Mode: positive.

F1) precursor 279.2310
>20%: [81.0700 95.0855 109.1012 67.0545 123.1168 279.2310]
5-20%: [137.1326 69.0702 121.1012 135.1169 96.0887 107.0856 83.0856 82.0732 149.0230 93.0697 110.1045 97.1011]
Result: Composition C18H31O2+; not identified further. Likely class: Fatty Acyls. Observed at 291 s.
Peaks: 67.0545 = C5H7+ | 69.0702 = C5H9+ | 81.0700 = C6H9+ | 83.0856 = C6H11+ | 93.0697 = C7H9+ | 95.0855 = C7H11+ | 97.1011 = C7H13+ | 107.0856 = C8H11+ | 109.1012 = C8H13+ | 121.1012 = C9H13+ | 123.1168 = C9H15+ | 135.1169 = C10H15+ | 137.1326 = C10H17+ | 279.2310 = precursor

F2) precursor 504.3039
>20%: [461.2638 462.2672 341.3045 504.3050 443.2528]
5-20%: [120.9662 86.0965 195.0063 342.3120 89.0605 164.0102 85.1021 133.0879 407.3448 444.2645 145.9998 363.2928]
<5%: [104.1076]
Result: C23H48NO7P, [M+Na]+: LPE 18:0 or an isomer (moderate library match). Observed at 251 s.
Peaks: 145.9998 = C4H5NO3P+ | 341.3045 = C21H41O3+ | 443.2528 = C21H41NaO6P+ (C2H7NO lost) | 461.2638 = C21H43NaO7P+ (C2H5N lost) | 504.3050 = precursor

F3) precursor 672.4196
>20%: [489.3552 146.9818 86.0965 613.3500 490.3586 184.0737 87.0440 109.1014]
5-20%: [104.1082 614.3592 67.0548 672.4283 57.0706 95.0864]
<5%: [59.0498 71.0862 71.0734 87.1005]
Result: [M+Na]+ of PC 25:1;O, C33H64NO9P. Observed at 277 s.
Peaks: 57.0706 = C4H9+ | 59.0498 = C3H7O+ | 67.0548 = C5H7+ | 71.0862 = C5H11+ | 86.0965 = C5H12N+ | 87.0440 = C4H7O2+ | 95.0864 = C7H11+ | 109.1014 = C8H13+ | 146.9818 = C2H5NaO4P+ | 613.3500 = C30H55NaO9P+ (C3H9N lost) | 672.4283 = precursor

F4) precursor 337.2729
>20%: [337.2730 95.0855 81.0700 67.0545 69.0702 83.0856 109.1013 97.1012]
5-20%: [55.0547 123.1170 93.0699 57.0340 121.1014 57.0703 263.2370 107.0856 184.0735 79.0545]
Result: [M+H-H2O]+ of MG 18:2, C21H38O4. Observed at 282 s.
Peaks: 55.0547 = C4H7+ | 57.0340 = C3H5O+ | 57.0703 = C4H9+ | 67.0545 = C5H7+ | 69.0702 = C5H9+ | 79.0545 = C6H7+ | 81.0700 = C6H9+ | 83.0856 = C6H11+ | 93.0699 = C7H9+ | 95.0855 = C7H11+ | 97.1012 = C7H13+ | 107.0856 = C8H11+ | 109.1013 = C8H13+ | 121.1014 = C9H13+ | 123.1170 = C9H15+ | 263.2370 = C18H31O+ (C3H6O2 lost) | 337.2730 = precursor

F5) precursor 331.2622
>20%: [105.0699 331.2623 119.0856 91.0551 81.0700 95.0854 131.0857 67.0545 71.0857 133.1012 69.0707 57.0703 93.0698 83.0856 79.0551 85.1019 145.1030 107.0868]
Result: Composition C22H35O2+; not identified further. Observed at 266 s.
Peaks: 57.0703 = C4H9+ | 67.0545 = C5H7+ | 69.0707 = C5H9+ | 71.0857 = C5H11+ | 79.0551 = C6H7+ | 81.0700 = C6H9+ | 83.0856 = C6H11+ | 85.1019 = C6H13+ | 91.0551 = C7H7+ | 93.0698 = C7H9+ | 95.0854 = C7H11+ | 105.0699 = C8H9+ | 119.0856 = C9H11+ | 131.0857 = C10H11+ | 133.1012 = C10H13+ | 331.2623 = precursor

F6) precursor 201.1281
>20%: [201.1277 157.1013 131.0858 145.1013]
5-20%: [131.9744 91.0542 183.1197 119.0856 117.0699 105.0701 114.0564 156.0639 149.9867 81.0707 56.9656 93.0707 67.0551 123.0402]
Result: Composition C14H17O+; not identified further. Observed at 243 s.
Peaks: 67.0551 = C5H7+ | 81.0707 = C6H9+ | 91.0542 = C7H7+ | 93.0707 = C7H9+ | 105.0701 = C8H9+ (C6H8O lost) | 117.0699 = C9H9+ (C5H8O lost) | 119.0856 = C9H11+ (C5H6O lost) | 131.0858 = C10H11+ (C4H6O lost) | 145.1013 = C11H13+ (C3H4O lost) | 157.1013 = C12H13+ (C2H4O lost) | 201.1277 = precursor

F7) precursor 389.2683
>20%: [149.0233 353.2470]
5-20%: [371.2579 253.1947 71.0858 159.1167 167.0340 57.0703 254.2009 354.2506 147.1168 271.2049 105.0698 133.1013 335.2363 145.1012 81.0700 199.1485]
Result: Composition C24H37O4+; not identified further. Observed at 288 s.
Peaks: 57.0703 = C4H9+ | 71.0858 = C5H11+ | 81.0700 = C6H9+ | 105.0698 = C8H9+ | 133.1013 = C10H13+ | 145.1012 = C11H13+ | 147.1168 = C11H15+ | 149.0233 = C8H5O3+ | 159.1167 = C12H15+ | 167.0340 = C8H7O4+ | 199.1485 = C15H19+ | 253.1947 = C19H25+ | 271.2049 = C19H27O+ | 335.2363 = C24H31O+ (3 H2O lost) | 353.2470 = C24H33O2+ (2 H2O lost) | 371.2579 = C24H35O3+ (H2O lost)

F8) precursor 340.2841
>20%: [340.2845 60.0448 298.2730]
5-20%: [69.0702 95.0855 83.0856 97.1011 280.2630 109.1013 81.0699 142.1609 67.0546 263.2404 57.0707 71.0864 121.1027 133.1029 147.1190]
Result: Composition C20H38NO3+; not identified further. Observed at 277 s.
Peaks: 57.0707 = C4H9+ | 60.0448 = C2H6NO+ | 67.0546 = C5H7+ | 69.0702 = C5H9+ | 71.0864 = C5H11+ | 81.0699 = C6H9+ | 83.0856 = C6H11+ | 95.0855 = C7H11+ | 97.1011 = C7H13+ | 109.1013 = C8H13+ | 280.2630 = C18H34NO+ (C2H4O2 lost) | 298.2730 = C18H36NO2+ (C2H2O lost) | 340.2845 = precursor

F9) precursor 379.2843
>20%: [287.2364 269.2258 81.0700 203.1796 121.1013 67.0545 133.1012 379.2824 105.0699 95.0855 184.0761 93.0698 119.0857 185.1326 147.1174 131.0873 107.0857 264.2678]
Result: Level 4: C23H38O4 | [M+H]+. Observed at 280 s.
Peaks: 67.0545 = C5H7+ | 81.0700 = C6H9+ | 93.0698 = C7H9+ | 95.0855 = C7H11+ | 105.0699 = C8H9+ | 107.0857 = C8H11+ | 119.0857 = C9H11+ | 121.1013 = C9H13+ | 133.1012 = C10H13+ | 147.1174 = C11H15+ | 185.1326 = C14H17+ | 203.1796 = C15H23+ | 269.2258 = C20H29+ | 287.2364 = C20H31O+ (C3H8O3 lost) | 379.2824 = precursor

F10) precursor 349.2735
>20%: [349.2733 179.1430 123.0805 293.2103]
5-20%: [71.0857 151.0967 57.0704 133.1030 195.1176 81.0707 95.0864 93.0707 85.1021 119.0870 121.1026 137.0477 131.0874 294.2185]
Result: Composition C22H37O3+; not identified further. Observed at 265 s.
Peaks: 57.0704 = C4H9+ | 71.0857 = C5H11+ | 81.0707 = C6H9+ | 85.1021 = C6H13+ | 93.0707 = C7H9+ | 95.0864 = C7H11+ | 123.0805 = C8H11O+ | 179.1430 = C12H19O+ | 293.2103 = C18H29O3+ (C4H8 lost) | 294.2185 = C18H30O3+• | 349.2733 = precursor

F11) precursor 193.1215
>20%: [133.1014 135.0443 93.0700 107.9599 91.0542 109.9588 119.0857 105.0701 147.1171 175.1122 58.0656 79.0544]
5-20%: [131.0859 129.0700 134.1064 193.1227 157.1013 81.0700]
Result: Composition C12H17O2+; not identified further. Observed at 242 s.
Peaks: 79.0544 = C6H7+ | 81.0700 = C6H9+ | 91.0542 = C7H7+ | 93.0700 = C7H9+ | 105.0701 = C8H9+ (C4H8O2 lost) | 119.0857 = C9H11+ (C3H6O2 lost) | 129.0700 = C10H9+ (C2H8O2 lost) | 131.0859 = C10H11+ (C2H6O2 lost) | 133.1014 = C10H13+ (C2H4O2 lost) | 135.0443 = C8H7O2+ (C4H10 lost) | 147.1171 = C11H15+ (CH2O2 lost) | 157.1013 = C12H13+ (2 H2O lost) | 175.1122 = C12H15O+ (H2O lost) | 193.1227 = precursor

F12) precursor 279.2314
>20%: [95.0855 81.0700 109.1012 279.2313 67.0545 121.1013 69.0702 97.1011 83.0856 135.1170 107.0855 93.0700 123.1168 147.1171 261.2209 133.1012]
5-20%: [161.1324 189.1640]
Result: Composition C18H31O2+; not identified further. Observed at 243 s.
Peaks: 67.0545 = C5H7+ | 69.0702 = C5H9+ | 81.0700 = C6H9+ | 83.0856 = C6H11+ | 93.0700 = C7H9+ | 95.0855 = C7H11+ | 97.1011 = C7H13+ | 107.0855 = C8H11+ | 109.1012 = C8H13+ | 121.1013 = C9H13+ | 123.1168 = C9H15+ | 133.1012 = C10H13+ | 135.1170 = C10H15+ | 147.1171 = C11H15+ | 161.1324 = C12H17+ | 189.1640 = C14H21+ (C4H10O2 lost) | 261.2209 = C18H29O+ (H2O lost) | 279.2313 = precursor

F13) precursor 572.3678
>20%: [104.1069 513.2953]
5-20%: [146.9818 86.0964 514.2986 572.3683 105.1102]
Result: Composition C28H56NNaO7P+; not identified further. Observed at 259 s.
Peaks: 86.0964 = C5H12N+ | 104.1069 = C5H14NO+ | 146.9818 = C2H5NaO4P+ | 513.2953 = C25H47NaO7P+ (C3H9N lost) | 572.3683 = precursor

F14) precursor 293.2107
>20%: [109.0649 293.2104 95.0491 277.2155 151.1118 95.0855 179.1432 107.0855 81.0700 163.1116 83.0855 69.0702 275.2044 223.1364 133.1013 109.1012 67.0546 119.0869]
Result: Composition C18H29O3+; not identified further. Observed at 280 s.
Peaks: 67.0546 = C5H7+ | 69.0702 = C5H9+ | 81.0700 = C6H9+ | 83.0855 = C6H11+ | 95.0491 = C6H7O+ | 95.0855 = C7H11+ | 107.0855 = C8H11+ | 109.0649 = C7H9O+ | 109.1012 = C8H13+ | 133.1013 = C10H13+ | 151.1118 = C10H15O+ | 163.1116 = C11H15O+ | 179.1432 = C12H19O+ | 293.2104 = precursor

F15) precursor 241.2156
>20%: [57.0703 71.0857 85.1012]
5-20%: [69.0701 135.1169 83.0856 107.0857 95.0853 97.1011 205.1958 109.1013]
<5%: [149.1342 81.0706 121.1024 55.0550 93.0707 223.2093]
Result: Composition C15H29O2+; not identified further. Observed at 291 s.
Possible structures for C15H30O3 [M+H-H2O]+ (probability): 2-hydroxypropyl dodecanoate, CCCCCCCCCCCC(=O)OCC(C)O, p=0.30 | something else, p=0.70
Peaks: 55.0550 = C4H7+ | 57.0703 = C4H9+ | 69.0701 = C5H9+ | 71.0857 = C5H11+ | 81.0706 = C6H9+ | 83.0856 = C6H11+ | 85.1012 = C6H13+ | 95.0853 = C7H11+ | 97.1011 = C7H13+ | 107.0857 = C8H11+ | 109.1013 = C8H13+ | 205.1958 = C15H25+ (2 H2O lost)

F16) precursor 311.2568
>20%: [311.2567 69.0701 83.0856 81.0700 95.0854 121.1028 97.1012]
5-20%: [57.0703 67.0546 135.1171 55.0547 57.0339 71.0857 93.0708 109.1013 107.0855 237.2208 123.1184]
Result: Composition C19H35O3+; not identified further. Likely class: Glycerolipids. Observed at 268 s.
Peaks: 55.0547 = C4H7+ | 57.0339 = C3H5O+ | 57.0703 = C4H9+ | 67.0546 = C5H7+ | 69.0701 = C5H9+ | 71.0857 = C5H11+ | 81.0700 = C6H9+ | 83.0856 = C6H11+ | 93.0708 = C7H9+ | 95.0854 = C7H11+ | 97.1012 = C7H13+ | 107.0855 = C8H11+ | 109.1013 = C8H13+ | 135.1171 = C10H15+ | 237.2208 = C16H29O+ (C3H6O2 lost) | 311.2567 = precursor

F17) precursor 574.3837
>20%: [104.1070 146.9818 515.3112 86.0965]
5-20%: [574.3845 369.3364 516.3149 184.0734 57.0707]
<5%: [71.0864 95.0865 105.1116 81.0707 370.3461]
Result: C28H58NNaO7P+; most likely C28H58NO7P as [M+Na]+. No structure assigned. Observed at 289 s.
Peaks: 57.0707 = C4H9+ | 71.0864 = C5H11+ | 86.0965 = C5H12N+ | 95.0865 = C7H11+ | 104.1070 = C5H14NO+ | 146.9818 = C2H5NaO4P+ | 369.3364 = C23H45O3+ | 515.3112 = C25H49NaO7P+ (C3H9N lost) | 574.3845 = precursor

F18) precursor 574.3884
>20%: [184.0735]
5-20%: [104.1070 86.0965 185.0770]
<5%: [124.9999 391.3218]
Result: LPC 22:3, C30H56NO7P, [M+H]+; lysophosphatidylcholine by its class-specific fragments. Observed at 250 s.
Peaks: 86.0965 = C5H12N+ | 104.1070 = C5H14NO+ | 124.9999 = C2H6O4P+ | 184.0735 = C5H15NO4P+

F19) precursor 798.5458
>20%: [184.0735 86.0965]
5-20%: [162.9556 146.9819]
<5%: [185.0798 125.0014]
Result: Unknown. Observed at 289 s.

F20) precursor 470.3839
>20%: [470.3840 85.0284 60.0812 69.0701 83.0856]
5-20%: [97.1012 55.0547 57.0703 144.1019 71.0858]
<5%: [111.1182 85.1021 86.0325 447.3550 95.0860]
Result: Lipid: CAR 20:1;O (C27H51NO5, [M+H]+). Observed at 258 s.
Peaks: 55.0547 = C4H7+ | 57.0703 = C4H9+ | 60.0812 = C3H10N+ | 69.0701 = C5H9+ | 71.0858 = C5H11+ | 83.0856 = C6H11+ | 85.0284 = C4H5O2+ | 85.1021 = C6H13+ | 97.1012 = C7H13+ | 144.1019 = C7H14NO2+ | 470.3840 = precursor

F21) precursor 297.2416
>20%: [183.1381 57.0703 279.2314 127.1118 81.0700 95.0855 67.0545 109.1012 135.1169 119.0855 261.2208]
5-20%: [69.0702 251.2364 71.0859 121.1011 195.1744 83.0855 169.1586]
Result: Composition C18H33O3+; not identified further. Observed at 256 s.
Peaks: 57.0703 = C4H9+ | 67.0545 = C5H7+ | 69.0702 = C5H9+ | 71.0859 = C5H11+ | 81.0700 = C6H9+ | 83.0855 = C6H11+ | 95.0855 = C7H11+ | 109.1012 = C8H13+ | 119.0855 = C9H11+ | 121.1011 = C9H13+ | 127.1118 = C8H15O+ | 135.1169 = C10H15+ | 169.1586 = C11H21O+ | 183.1381 = C11H19O2+ | 195.1744 = C13H23O+ | 251.2364 = C17H31O+ (CH2O2 lost) | 261.2208 = C18H29O+ (2 H2O lost) | 279.2314 = C18H31O2+ (H2O lost)

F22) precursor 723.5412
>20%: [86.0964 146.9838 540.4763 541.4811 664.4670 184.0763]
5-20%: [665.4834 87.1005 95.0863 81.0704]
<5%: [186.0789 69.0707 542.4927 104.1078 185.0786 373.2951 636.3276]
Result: C39H77N2NaO6P+; most likely C39H77N2O6P as [M+Na]+. No structure assigned. Observed at 290 s.
Peaks: 69.0707 = C5H9+ | 81.0704 = C6H9+ | 86.0964 = C5H12N+ | 95.0863 = C7H11+ | 146.9838 = C4H4O4P+ | 184.0763 = C12H10NO+ | 664.4670 = C36H68NNaO6P+ (C3H9N lost)

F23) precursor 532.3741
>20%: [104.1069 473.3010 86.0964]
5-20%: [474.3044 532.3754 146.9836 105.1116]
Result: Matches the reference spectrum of LPC O-18:0: C26H56NO6P, ion [M+Na]+. Observed at 265 s.
Peaks: 86.0964 = C5H12N+ | 104.1069 = C5H14NO+ | 146.9836 = C4H4O4P+ | 473.3010 = C23H47NaO6P+ (C3H9N lost) | 532.3754 = precursor

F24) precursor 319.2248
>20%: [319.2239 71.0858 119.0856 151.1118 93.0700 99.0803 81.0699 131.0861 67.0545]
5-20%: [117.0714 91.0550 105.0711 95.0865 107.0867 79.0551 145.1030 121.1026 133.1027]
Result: Not annotated. Observed at 244 s.

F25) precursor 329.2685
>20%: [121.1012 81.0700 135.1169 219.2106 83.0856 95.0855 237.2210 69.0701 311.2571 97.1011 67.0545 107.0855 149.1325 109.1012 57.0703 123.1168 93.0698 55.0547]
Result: C19H37O4+; most likely C19H36O4 as [M+H]+. No structure assigned. Likely class: Glycerolipids. Observed at 268 s.
Peaks: 55.0547 = C4H7+ | 57.0703 = C4H9+ | 67.0545 = C5H7+ | 69.0701 = C5H9+ | 81.0700 = C6H9+ | 83.0856 = C6H11+ | 93.0698 = C7H9+ | 95.0855 = C7H11+ | 97.1011 = C7H13+ | 107.0855 = C8H11+ | 109.1012 = C8H13+ | 121.1012 = C9H13+ | 123.1168 = C9H15+ | 135.1169 = C10H15+ | 149.1325 = C11H17+ | 219.2106 = C16H27+ | 237.2210 = C16H29O+ (C3H8O3 lost) | 311.2571 = C19H35O3+ (H2O lost)

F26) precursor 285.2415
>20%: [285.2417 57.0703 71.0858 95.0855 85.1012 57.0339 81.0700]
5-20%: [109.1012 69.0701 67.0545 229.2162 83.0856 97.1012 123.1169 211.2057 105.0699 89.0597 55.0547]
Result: C17H34O4, seen as [M+H-H2O]+: MG 14:0. Observed at 258 s.
Peaks: 55.0547 = C4H7+ | 57.0339 = C3H5O+ | 57.0703 = C4H9+ | 67.0545 = C5H7+ | 69.0701 = C5H9+ | 71.0858 = C5H11+ | 81.0700 = C6H9+ | 83.0856 = C6H11+ | 85.1012 = C6H13+ | 95.0855 = C7H11+ | 97.1012 = C7H13+ | 109.1012 = C8H13+ | 123.1169 = C9H15+ | 211.2057 = C14H27O+ (C3H6O2 lost) | 229.2162 = C14H29O2+ (C3H4O lost) | 285.2417 = precursor

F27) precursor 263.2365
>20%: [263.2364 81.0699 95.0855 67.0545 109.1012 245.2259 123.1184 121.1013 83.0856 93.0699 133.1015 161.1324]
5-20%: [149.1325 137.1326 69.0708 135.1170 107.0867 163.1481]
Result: Composition C18H31O+; not identified further. Observed at 282 s.
Peaks: 67.0545 = C5H7+ | 69.0708 = C5H9+ | 81.0699 = C6H9+ | 83.0856 = C6H11+ | 93.0699 = C7H9+ | 95.0855 = C7H11+ | 109.1012 = C8H13+ | 121.1013 = C9H13+ | 133.1015 = C10H13+ | 135.1170 = C10H15+ | 137.1326 = C10H17+ | 149.1325 = C11H17+ | 161.1324 = C12H17+ | 163.1481 = C12H19+ | 245.2259 = C18H29+ (H2O lost) | 263.2364 = precursor

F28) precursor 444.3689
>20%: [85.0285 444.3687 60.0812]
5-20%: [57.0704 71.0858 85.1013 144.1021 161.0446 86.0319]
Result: Lipid: CAR 18:0;O (C25H49NO5, [M+H]+). Observed at 251 s.
Peaks: 57.0704 = C4H9+ | 60.0812 = C3H10N+ | 71.0858 = C5H11+ | 85.0285 = C4H5O2+ | 85.1013 = C6H13+ | 144.1021 = C7H14NO2+ | 161.0446 = C6H9O5+ | 444.3687 = precursor

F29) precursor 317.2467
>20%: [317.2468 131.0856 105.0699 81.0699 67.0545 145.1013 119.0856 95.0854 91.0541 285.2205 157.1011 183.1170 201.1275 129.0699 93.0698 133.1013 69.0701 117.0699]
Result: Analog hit: FA 20:4;O | [M+H-H2O]+ | delta +14.0157 | +CH2. Ion formula C21H33O2+. Most simply one more CH2 (methylated form or homolog), position undetermined. The formula is firmer than the structure. Observed at 286 s.
Peaks: 67.0545 = C5H7+ | 69.0701 = C5H9+ | 81.0699 = C6H9+ | 91.0541 = C7H7+ | 93.0698 = C7H9+ | 95.0854 = C7H11+ | 105.0699 = C8H9+ | 117.0699 = C9H9+ | 119.0856 = C9H11+ | 129.0699 = C10H9+ | 131.0856 = C10H11+ | 133.1013 = C10H13+ | 145.1013 = C11H13+ | 157.1011 = C12H13+ | 201.1275 = C14H17O+ | 285.2205 = C20H29O+ (CH4O lost) | 317.2468 = precursor

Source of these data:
Organism: Mus musculus
Instrument: Q-Exactive
Preparation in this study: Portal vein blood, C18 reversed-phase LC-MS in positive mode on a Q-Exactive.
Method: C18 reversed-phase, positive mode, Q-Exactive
Treatment: air (control)
Medium: high-fat diet
Material: portal vein blood
Time: 6 weeks
Genotype: LDLR knockout
Latitude and longitude as deposited: 32.84 N, 117.26 W
Dataset: Mouse Blood Metabolites
Accession: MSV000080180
